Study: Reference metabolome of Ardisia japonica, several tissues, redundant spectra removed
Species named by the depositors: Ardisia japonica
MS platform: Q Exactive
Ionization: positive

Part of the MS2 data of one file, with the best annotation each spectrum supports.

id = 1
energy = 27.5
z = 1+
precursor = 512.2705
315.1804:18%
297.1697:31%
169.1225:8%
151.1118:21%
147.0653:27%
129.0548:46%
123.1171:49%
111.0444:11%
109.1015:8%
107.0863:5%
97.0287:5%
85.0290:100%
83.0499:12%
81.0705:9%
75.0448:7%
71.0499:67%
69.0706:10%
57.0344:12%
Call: C22H42NO12+; most likely C22H38O12 as [M+NH4]+. No structure assigned.
Fragment ions: 315.1804 = C16H27O6+ loss of C6H15NO6; 169.1225 = C10H17O2+; 151.1118 = C10H15O+; 147.0653 = C6H11O4+; 129.0548 = C6H9O3+; 123.1171 = C9H15+; 111.0444 = C6H7O2+; 109.1015 = C8H13+; 107.0863 = C8H11+; 97.0287 = C5H5O2+; 85.0290 = C4H5O2+; 83.0499 = C5H7O+; 81.0705 = C6H9+; 75.0448 = C3H7O2+; 71.0499 = C4H7O+; 69.0706 = C5H9+; 57.0344 = C3H5O+

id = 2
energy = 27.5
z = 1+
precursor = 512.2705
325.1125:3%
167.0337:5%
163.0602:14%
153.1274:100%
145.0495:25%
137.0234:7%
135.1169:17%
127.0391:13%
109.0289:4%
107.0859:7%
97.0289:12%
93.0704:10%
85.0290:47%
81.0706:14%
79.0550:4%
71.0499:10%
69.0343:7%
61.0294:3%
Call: C22H42NO12+; most likely C22H38O12 as [M+NH4]+. No structure assigned.
Fragment ions: 167.0337 = C8H7O4+; 163.0602 = C6H11O5+; 153.1274 = C10H17O+; 145.0495 = C6H9O4+; 137.0234 = C7H5O3+; 135.1169 = C10H15+; 127.0391 = C6H7O3+; 109.0289 = C6H5O2+; 107.0859 = C8H11+; 97.0289 = C5H5O2+; 93.0704 = C7H9+; 85.0290 = C4H5O2+; 81.0706 = C6H9+; 71.0499 = C4H7O+; 69.0343 = C4H5O+

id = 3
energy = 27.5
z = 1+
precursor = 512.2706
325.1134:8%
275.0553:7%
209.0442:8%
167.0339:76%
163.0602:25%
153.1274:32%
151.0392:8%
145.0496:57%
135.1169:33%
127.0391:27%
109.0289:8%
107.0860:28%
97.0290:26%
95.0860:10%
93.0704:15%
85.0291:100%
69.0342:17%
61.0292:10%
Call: C22H42NO12+; most likely C22H38O12 as [M+NH4]+. No structure assigned.
Fragment ions: 325.1134 = C12H21O10+ loss of C10H21NO2; 275.0553 = C14H11O6+; 209.0442 = C10H9O5+; 167.0339 = C8H7O4+; 163.0602 = C6H11O5+; 153.1274 = C10H17O+; 151.0392 = C8H7O3+; 145.0496 = C6H9O4+; 135.1169 = C10H15+; 127.0391 = C6H7O3+; 109.0289 = C6H5O2+; 107.0860 = C8H11+; 97.0290 = C5H5O2+; 95.0860 = C7H11+; 93.0704 = C7H9+; 85.0291 = C4H5O2+; 69.0342 = C4H5O+; 61.0292 = C2H5O2+

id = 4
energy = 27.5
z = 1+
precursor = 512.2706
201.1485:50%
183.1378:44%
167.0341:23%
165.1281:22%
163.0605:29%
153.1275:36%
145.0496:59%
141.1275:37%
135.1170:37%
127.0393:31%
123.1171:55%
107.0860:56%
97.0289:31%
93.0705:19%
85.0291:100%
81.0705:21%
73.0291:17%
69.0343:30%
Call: C22H42NO12+; most likely C22H38O12 as [M+NH4]+. No structure assigned.
Fragment ions: 201.1485 = C11H21O3+; 183.1378 = C11H19O2+; 167.0341 = C8H7O4+; 165.1281 = C11H17O+; 163.0605 = C6H11O5+; 153.1275 = C10H17O+; 145.0496 = C6H9O4+; 141.1275 = C9H17O+; 135.1170 = C10H15+; 127.0393 = C6H7O3+; 123.1171 = C9H15+; 107.0860 = C8H11+; 97.0289 = C5H5O2+; 93.0705 = C7H9+; 85.0291 = C4H5O2+; 81.0705 = C6H9+; 73.0291 = C3H5O2+; 69.0343 = C4H5O+

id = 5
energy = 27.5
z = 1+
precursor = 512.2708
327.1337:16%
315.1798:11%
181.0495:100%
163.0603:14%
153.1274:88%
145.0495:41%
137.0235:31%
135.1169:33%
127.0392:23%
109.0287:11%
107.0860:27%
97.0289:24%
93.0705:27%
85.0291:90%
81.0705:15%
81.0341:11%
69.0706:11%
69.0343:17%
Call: C22H42NO12+; most likely C22H38O12 as [M+NH4]+. No structure assigned.
Fragment ions: 315.1798 = C16H27O6+ loss of C6H15NO6; 181.0495 = C9H9O4+; 163.0603 = C6H11O5+; 153.1274 = C10H17O+; 145.0495 = C6H9O4+; 137.0235 = C7H5O3+; 135.1169 = C10H15+; 127.0392 = C6H7O3+; 109.0287 = C6H5O2+; 107.0860 = C8H11+; 97.0289 = C5H5O2+; 93.0705 = C7H9+; 85.0291 = C4H5O2+; 81.0705 = C6H9+; 81.0341 = C5H5O+; 69.0706 = C5H9+; 69.0343 = C4H5O+

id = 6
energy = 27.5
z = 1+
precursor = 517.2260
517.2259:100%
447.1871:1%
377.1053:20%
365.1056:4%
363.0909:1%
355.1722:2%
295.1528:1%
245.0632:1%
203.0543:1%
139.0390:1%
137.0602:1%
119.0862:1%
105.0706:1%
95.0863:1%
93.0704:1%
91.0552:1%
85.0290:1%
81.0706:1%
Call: C22H38NaO12+; most likely C22H38O12 as [M+Na]+. No structure assigned.
Fragment ions: 517.2259 = C22H38NaO12+ precursor; 447.1871 = C20H31O11+ loss of C2H7NaO; 377.1053 = C13H22NaO11+ loss of C9H16O; 365.1056 = C12H22NaO11+ loss of C10H16O; 363.0909 = C12H20NaO11+ loss of C10H18O; 355.1722 = C16H28NaO7+ loss of C6H10O5; 245.0632 = C8H14NaO7+; 93.0704 = C7H9+; 85.0290 = C4H5O2+; 81.0706 = C6H9+

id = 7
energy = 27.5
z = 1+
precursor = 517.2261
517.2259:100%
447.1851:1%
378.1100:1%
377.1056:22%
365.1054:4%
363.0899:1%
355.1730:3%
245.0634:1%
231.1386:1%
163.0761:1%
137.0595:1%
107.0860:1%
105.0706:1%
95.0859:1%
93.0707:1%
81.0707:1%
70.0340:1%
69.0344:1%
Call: C22H38NaO12+; most likely C22H38O12 as [M+Na]+. No structure assigned.
Fragment ions: 517.2259 = C22H38NaO12+ precursor; 377.1056 = C13H22NaO11+ loss of C9H16O; 365.1054 = C12H22NaO11+ loss of C10H16O; 363.0899 = C12H20NaO11+ loss of C10H18O; 355.1730 = C16H28NaO7+ loss of C6H10O5; 245.0634 = C8H14NaO7+; 137.0595 = C8H9O2+; 81.0707 = C6H9+

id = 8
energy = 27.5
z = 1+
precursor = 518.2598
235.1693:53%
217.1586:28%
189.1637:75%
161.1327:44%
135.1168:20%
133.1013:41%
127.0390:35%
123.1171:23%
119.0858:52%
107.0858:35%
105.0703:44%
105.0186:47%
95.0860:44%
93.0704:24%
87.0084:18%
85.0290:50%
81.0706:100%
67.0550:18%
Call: C24H40NO11+; most likely C24H36O11 as [M+NH4]+. No structure assigned.
Fragment ions: 235.1693 = C15H23O2+; 217.1586 = C15H21O+; 189.1637 = C14H21+; 161.1327 = C12H17+; 135.1168 = C10H15+; 133.1013 = C10H13+; 127.0390 = C6H7O3+; 123.1171 = C9H15+; 119.0858 = C9H11+; 107.0858 = C8H11+; 105.0703 = C8H9+; 105.0186 = C3H5O4+; 95.0860 = C7H11+; 93.0704 = C7H9+; 87.0084 = C3H3O3+; 85.0290 = C4H5O2+; 81.0706 = C6H9+; 67.0550 = C5H7+

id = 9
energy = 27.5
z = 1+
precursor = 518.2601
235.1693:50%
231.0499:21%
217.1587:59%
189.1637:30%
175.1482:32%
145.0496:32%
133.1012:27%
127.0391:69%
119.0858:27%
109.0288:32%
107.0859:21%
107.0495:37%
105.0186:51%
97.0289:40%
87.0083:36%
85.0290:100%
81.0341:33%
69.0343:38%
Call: C24H40NO11+; most likely C24H36O11 as [M+NH4]+. No structure assigned.
Fragment ions: 235.1693 = C15H23O2+; 231.0499 = C9H11O7+; 217.1587 = C15H21O+; 189.1637 = C14H21+; 175.1482 = C13H19+; 145.0496 = C6H9O4+; 133.1012 = C10H13+; 127.0391 = C6H7O3+; 119.0858 = C9H11+; 109.0288 = C6H5O2+; 107.0859 = C8H11+; 107.0495 = C7H7O+; 105.0186 = C3H5O4+; 97.0289 = C5H5O2+; 87.0083 = C3H3O3+; 85.0290 = C4H5O2+; 81.0341 = C5H5O+; 69.0343 = C4H5O+

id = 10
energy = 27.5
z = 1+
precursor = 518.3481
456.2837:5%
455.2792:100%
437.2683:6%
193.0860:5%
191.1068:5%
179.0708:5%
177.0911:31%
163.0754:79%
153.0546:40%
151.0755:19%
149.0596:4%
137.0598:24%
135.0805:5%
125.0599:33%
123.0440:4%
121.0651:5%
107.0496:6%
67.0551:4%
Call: C30H48NO6+; most likely C30H44O6 as [M+NH4]+. No structure assigned.
Fragment ions: 455.2792 = C28H39O5+ loss of C2H9NO; 437.2683 = C28H37O4+ loss of C2H11NO2; 193.0860 = C11H13O3+; 191.1068 = C12H15O2+; 179.0708 = C10H11O3+; 177.0911 = C11H13O2+; 163.0754 = C10H11O2+; 153.0546 = C8H9O3+; 151.0755 = C9H11O2+; 137.0598 = C8H9O2+; 135.0805 = C9H11O+; 125.0599 = C7H9O2+; 123.0440 = C7H7O2+; 121.0651 = C8H9O+; 107.0496 = C7H7O+; 67.0551 = C5H7+

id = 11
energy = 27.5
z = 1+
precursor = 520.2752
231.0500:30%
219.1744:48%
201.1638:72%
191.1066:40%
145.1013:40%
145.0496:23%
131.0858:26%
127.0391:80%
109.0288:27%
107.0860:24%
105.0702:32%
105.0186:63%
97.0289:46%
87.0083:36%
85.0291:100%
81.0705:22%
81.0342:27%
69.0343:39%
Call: C24H42NO11+; most likely C24H38O11 as [M+NH4]+. No structure assigned.
Fragment ions: 231.0500 = C9H11O7+; 219.1744 = C15H23O+; 201.1638 = C15H21+; 191.1066 = C12H15O2+; 145.1013 = C11H13+; 145.0496 = C6H9O4+; 131.0858 = C10H11+; 127.0391 = C6H7O3+; 109.0288 = C6H5O2+; 107.0860 = C8H11+; 105.0702 = C8H9+; 105.0186 = C3H5O4+; 97.0289 = C5H5O2+; 87.0083 = C3H3O3+; 85.0291 = C4H5O2+; 81.0705 = C6H9+; 81.0342 = C5H5O+; 69.0343 = C4H5O+

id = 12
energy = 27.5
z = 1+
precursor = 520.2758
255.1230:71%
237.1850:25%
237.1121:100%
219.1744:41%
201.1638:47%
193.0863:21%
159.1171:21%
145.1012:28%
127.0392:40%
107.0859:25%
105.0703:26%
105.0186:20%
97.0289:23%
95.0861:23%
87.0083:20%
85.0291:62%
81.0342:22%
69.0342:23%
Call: C24H42NO11+; most likely C24H38O11 as [M+NH4]+. No structure assigned.
Fragment ions: 255.1230 = C13H19O5+; 237.1850 = C15H25O2+; 237.1121 = C13H17O4+; 219.1744 = C15H23O+; 201.1638 = C15H21+; 193.0863 = C11H13O3+; 159.1171 = C12H15+; 145.1012 = C11H13+; 127.0392 = C6H7O3+; 107.0859 = C8H11+; 105.0703 = C8H9+; 105.0186 = C3H5O4+; 97.0289 = C5H5O2+; 95.0861 = C7H11+; 87.0083 = C3H3O3+; 85.0291 = C4H5O2+; 81.0342 = C5H5O+; 69.0342 = C4H5O+

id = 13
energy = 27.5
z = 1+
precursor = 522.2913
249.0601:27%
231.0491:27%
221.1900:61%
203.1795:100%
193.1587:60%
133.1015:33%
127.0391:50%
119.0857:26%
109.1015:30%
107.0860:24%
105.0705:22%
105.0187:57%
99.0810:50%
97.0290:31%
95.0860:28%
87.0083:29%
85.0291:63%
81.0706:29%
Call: C24H44NO11+; most likely C24H40O11 as [M+NH4]+. No structure assigned. Likely class: Prenol lipids.
Fragment ions: 249.0601 = C9H13O8+; 231.0491 = C9H11O7+; 221.1900 = C15H25O+; 203.1795 = C15H23+; 193.1587 = C13H21O+; 133.1015 = C10H13+; 127.0391 = C6H7O3+; 119.0857 = C9H11+; 109.1015 = C8H13+; 107.0860 = C8H11+; 105.0705 = C8H9+; 105.0187 = C3H5O4+; 99.0810 = C6H11O+; 97.0290 = C5H5O2+; 95.0860 = C7H11+; 87.0083 = C3H3O3+; 85.0291 = C4H5O2+; 81.0706 = C6H9+

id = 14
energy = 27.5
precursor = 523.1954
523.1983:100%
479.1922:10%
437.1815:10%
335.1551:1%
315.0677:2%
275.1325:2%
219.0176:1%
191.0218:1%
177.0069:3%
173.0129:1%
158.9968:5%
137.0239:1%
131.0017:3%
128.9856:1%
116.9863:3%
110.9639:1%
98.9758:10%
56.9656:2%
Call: No confident match or formula.

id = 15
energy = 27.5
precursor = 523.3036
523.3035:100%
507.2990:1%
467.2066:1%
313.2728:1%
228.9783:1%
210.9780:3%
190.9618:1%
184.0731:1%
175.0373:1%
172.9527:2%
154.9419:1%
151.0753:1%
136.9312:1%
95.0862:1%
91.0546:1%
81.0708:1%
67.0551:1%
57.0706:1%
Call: Unknown.

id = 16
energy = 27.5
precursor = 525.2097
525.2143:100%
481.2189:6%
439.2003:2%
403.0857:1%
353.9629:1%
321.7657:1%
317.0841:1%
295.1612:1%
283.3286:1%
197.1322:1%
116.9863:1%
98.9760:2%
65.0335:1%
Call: Not annotated.

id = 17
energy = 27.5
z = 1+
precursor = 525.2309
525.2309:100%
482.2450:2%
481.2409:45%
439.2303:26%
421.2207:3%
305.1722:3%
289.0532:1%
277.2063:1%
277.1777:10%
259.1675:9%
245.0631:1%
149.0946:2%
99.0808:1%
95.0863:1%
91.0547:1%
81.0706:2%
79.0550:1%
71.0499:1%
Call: C24H38NaO11+; most likely C24H38O11 as [M+Na]+. No structure assigned.
Fragment ions: 525.2309 = C24H38NaO11+ precursor; 481.2409 = C23H38NaO9+ loss of CO2; 439.2303 = C21H36NaO8+ loss of C3H2O3; 421.2207 = C21H34NaO7+ loss of C3H4O4; 305.1722 = C16H26NaO4+; 277.1777 = C15H26NaO3+; 259.1675 = C15H24NaO2+; 149.0946 = C8H14NaO+

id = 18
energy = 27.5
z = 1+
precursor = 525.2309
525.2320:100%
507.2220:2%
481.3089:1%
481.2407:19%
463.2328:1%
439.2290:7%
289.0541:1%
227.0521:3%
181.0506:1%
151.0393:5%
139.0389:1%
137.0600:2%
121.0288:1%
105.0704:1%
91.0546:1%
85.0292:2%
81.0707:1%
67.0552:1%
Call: C24H38NaO11+; most likely C24H38O11 as [M+Na]+. No structure assigned.
Fragment ions: 525.2320 = C24H38NaO11+ precursor; 507.2220 = C24H36NaO10+ loss of H2O; 481.2407 = C23H38NaO9+ loss of CO2; 439.2290 = C21H36NaO8+ loss of C3H2O3; 289.0541 = C9H14NaO9+; 227.0521 = C8H12NaO6+; 181.0506 = C9H9O4+; 151.0393 = C8H7O3+; 139.0389 = C7H7O3+; 137.0600 = C8H9O2+; 121.0288 = C7H5O2+; 105.0704 = C8H9+; 91.0546 = C7H7+; 85.0292 = C4H5O2+; 81.0707 = C6H9+; 67.0552 = C5H7+

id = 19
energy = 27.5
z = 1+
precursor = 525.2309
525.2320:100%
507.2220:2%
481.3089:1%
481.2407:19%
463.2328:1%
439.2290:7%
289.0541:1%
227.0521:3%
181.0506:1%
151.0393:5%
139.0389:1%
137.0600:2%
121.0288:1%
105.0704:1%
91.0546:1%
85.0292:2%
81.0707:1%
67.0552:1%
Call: C24H38NaO11+; most likely C24H38O11 as [M+Na]+. No structure assigned.
Fragment ions: 525.2320 = C24H38NaO11+ precursor; 507.2220 = C24H36NaO10+ loss of H2O; 481.2407 = C23H38NaO9+ loss of CO2; 439.2290 = C21H36NaO8+ loss of C3H2O3; 289.0541 = C9H14NaO9+; 227.0521 = C8H12NaO6+; 181.0506 = C9H9O4+; 151.0393 = C8H7O3+; 139.0389 = C7H7O3+; 137.0600 = C8H9O2+; 121.0288 = C7H5O2+; 105.0704 = C8H9+; 91.0546 = C7H7+; 85.0292 = C4H5O2+; 81.0707 = C6H9+; 67.0552 = C5H7+

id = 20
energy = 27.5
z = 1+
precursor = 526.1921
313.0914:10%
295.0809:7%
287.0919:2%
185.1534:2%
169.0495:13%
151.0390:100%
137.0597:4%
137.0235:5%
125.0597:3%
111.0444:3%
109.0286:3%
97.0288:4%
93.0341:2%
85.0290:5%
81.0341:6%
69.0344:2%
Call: C24H32NO12+; most likely C24H28O12 as [M+NH4]+. No structure assigned. Likely class: Tannins.
Fragment ions: 313.0914 = C14H17O8+; 295.0809 = C14H15O7+; 169.0495 = C8H9O4+; 151.0390 = C8H7O3+; 137.0597 = C8H9O2+; 137.0235 = C7H5O3+; 97.0288 = C5H5O2+; 85.0290 = C4H5O2+; 81.0341 = C5H5O+

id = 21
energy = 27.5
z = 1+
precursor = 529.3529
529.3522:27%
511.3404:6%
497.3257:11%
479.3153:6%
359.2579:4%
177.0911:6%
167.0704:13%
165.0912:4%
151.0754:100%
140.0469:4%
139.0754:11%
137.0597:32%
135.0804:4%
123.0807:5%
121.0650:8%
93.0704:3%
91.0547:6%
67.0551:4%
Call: Ion formula probably C32H49O6+.
Fragment ions: 529.3522 = C32H49O6+ precursor; 511.3404 = C32H47O5+ loss of H2O; 497.3257 = C31H45O5+ loss of CH4O; 479.3153 = C31H43O4+ loss of CH6O2; 177.0911 = C11H13O2+; 167.0704 = C9H11O3+; 165.0912 = C10H13O2+; 151.0754 = C9H11O2+; 139.0754 = C8H11O2+; 137.0597 = C8H9O2+; 123.0807 = C8H11O+; 121.0650 = C8H9O+; 91.0547 = C7H7+

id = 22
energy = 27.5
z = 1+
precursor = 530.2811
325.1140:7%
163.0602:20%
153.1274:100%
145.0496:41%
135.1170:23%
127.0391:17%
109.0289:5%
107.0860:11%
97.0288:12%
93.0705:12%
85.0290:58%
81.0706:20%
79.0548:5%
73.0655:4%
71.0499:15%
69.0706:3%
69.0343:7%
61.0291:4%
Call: C22H44NO13+; most likely C22H40O13 as [M+NH4]+. No structure assigned.
Fragment ions: 325.1140 = C12H21O10+; 163.0602 = C6H11O5+; 153.1274 = C10H17O+; 145.0496 = C6H9O4+; 135.1170 = C10H15+; 127.0391 = C6H7O3+; 109.0289 = C6H5O2+; 107.0860 = C8H11+; 97.0288 = C5H5O2+; 93.0705 = C7H9+; 85.0290 = C4H5O2+; 81.0706 = C6H9+; 79.0548 = C6H7+; 71.0499 = C4H7O+; 69.0343 = C4H5O+; 61.0291 = C2H5O2+

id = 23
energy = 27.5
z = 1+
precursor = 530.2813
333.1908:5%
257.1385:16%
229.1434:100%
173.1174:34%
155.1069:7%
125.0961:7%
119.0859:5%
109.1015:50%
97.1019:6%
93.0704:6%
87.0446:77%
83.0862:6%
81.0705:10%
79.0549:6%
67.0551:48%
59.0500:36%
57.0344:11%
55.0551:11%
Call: C22H44NO13+; most likely C22H40O13 as [M+NH4]+. No structure assigned.
Fragment ions: 333.1908 = C16H29O7+ loss of C6H15NO6; 257.1385 = C13H21O5+; 229.1434 = C12H21O4+; 173.1174 = C9H17O3+; 155.1069 = C9H15O2+; 125.0961 = C8H13O+; 119.0859 = C9H11+; 109.1015 = C8H13+; 97.1019 = C7H13+; 93.0704 = C7H9+; 87.0446 = C4H7O2+; 83.0862 = C6H11+; 81.0705 = C6H9+; 79.0549 = C6H7+; 67.0551 = C5H7+; 59.0500 = C3H7O+; 57.0344 = C3H5O+; 55.0551 = C4H7+

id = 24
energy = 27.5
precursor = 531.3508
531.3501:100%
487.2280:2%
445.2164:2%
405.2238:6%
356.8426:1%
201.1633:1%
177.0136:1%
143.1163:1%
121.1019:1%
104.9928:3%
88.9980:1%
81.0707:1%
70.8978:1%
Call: No annotation.

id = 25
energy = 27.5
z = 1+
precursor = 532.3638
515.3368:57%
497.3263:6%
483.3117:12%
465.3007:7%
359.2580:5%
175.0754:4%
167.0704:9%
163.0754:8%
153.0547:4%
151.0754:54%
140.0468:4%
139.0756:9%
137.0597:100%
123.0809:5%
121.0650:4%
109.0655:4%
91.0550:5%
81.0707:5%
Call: C31H50NO6+; most likely C31H46O6 as [M+NH4]+. No structure assigned.
Fragment ions: 515.3368 = C31H47O6+ loss of NH3; 497.3263 = C31H45O5+ loss of H2O + NH3; 483.3117 = C30H43O5+ loss of CH7NO; 465.3007 = C30H41O4+ loss of CH9NO2; 359.2580 = C23H35O3+ loss of C8H15NO3; 167.0704 = C9H11O3+; 163.0754 = C10H11O2+; 151.0754 = C9H11O2+; 139.0756 = C8H11O2+; 137.0597 = C8H9O2+; 123.0809 = C8H11O+; 121.0650 = C8H9O+; 109.0655 = C7H9O+; 91.0550 = C7H7+; 81.0707 = C6H9+

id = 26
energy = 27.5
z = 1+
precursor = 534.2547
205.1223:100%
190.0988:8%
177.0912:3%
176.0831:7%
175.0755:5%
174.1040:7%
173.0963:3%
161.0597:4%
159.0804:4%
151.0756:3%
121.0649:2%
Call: C24H40NO12+; most likely C24H36O12 as [M+NH4]+. No structure assigned.
Fragment ions: 205.1223 = C13H17O2+; 175.0755 = C11H11O2+

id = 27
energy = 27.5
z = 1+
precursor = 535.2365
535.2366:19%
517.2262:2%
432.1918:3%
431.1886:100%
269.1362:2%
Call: C22H40NaO13+; most likely C22H40O13 as [M+Na]+. No structure assigned.
Fragment ions: 535.2366 = C22H40NaO13+ precursor; 431.1886 = C18H32NaO10+ loss of C4H8O3

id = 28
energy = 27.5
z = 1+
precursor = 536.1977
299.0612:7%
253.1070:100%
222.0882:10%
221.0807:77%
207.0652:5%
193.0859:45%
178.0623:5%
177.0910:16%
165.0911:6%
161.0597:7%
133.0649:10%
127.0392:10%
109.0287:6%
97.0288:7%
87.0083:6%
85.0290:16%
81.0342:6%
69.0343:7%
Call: Ion formula probably C22H34NO14+.
Fragment ions: 299.0612 = C9H15O11+; 253.1070 = C13H17O5+; 222.0882 = C12H14O4+•; 221.0807 = C12H13O4+; 207.0652 = C11H11O4+; 193.0859 = C11H13O3+; 177.0910 = C11H13O2+; 165.0911 = C10H13O2+; 161.0597 = C10H9O2+; 133.0649 = C9H9O+; 127.0392 = C6H7O3+; 109.0287 = C6H5O2+; 97.0288 = C5H5O2+; 87.0083 = C3H3O3+; 85.0290 = C4H5O2+; 81.0342 = C5H5O+; 69.0343 = C4H5O+

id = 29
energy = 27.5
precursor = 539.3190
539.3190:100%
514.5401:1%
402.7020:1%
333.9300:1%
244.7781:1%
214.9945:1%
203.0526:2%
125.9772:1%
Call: Unassigned.
